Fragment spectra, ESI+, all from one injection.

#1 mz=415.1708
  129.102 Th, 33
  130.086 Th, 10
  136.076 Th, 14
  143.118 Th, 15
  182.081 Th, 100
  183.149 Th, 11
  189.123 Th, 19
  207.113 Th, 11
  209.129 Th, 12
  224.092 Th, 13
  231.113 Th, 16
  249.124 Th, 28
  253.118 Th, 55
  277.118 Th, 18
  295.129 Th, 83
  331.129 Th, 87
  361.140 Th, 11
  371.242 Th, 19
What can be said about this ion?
Assigned ions: 331.129 C17H19N2O5+, 295.129 C14H19N2O5+, 253.118 C12H17N2O4+, 249.124 C13H17N2O3+, 189.123 C8H17N2O3+, 182.081 C9H12NO3+. Likely formula C18H26N2O9 ([M+H]+, ion C18H27N2O9+). Likely class: Carboxylic acids and derivatives. Confidence 0.97. RT = 38 s

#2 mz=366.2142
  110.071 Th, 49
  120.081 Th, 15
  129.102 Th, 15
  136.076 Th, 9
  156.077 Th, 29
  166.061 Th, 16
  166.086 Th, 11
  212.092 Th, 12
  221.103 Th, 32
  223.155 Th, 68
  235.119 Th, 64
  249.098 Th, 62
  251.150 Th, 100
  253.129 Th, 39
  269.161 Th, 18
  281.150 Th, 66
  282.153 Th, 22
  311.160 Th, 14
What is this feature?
Fragments: 251.150 C12H19N4O2+, 223.155 C11H19N4O+. Likely formula C17H27N5O4 ([M+H]+, ion C17H28N5O4+). Confidence 0.94. RT = 36 s.
Ranked candidates for C17H27N5O4 [M+H]+: CC(C)CC(NC(=O)C(Cc1cnc[nH]1)NC(=O)C1CCCN1)C(=O)O 0.11 | CCC(C)C(NC(=O)C(Cc1cnc[nH]1)NC(=O)C1CCCN1)C(=O)O 0.06 | not listed 0.83

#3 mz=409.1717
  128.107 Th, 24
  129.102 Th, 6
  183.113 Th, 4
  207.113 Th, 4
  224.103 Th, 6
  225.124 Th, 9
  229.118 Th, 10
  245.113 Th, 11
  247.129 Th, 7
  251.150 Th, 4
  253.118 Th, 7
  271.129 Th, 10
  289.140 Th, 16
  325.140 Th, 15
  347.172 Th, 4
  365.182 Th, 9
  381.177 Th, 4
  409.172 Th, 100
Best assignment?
Assigned ions: 289.140 C12H21N2O6+, 128.107 C7H14NO+. Ion formula probably C18H25N4O7+. Confidence 0.72. RT = 39 s

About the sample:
Sample origin: Paenibacillus sp. OV031
Acquired on: Q Exactive
Sample: medium: R2A; method: C18 reverse phase, positive mode, Q Exactive; extract: methanol-water (1:1); material: culture supernatant; strain: Paenibacillus sp. OV031
Study: Populus trees 153 microbial isolates
MassIVE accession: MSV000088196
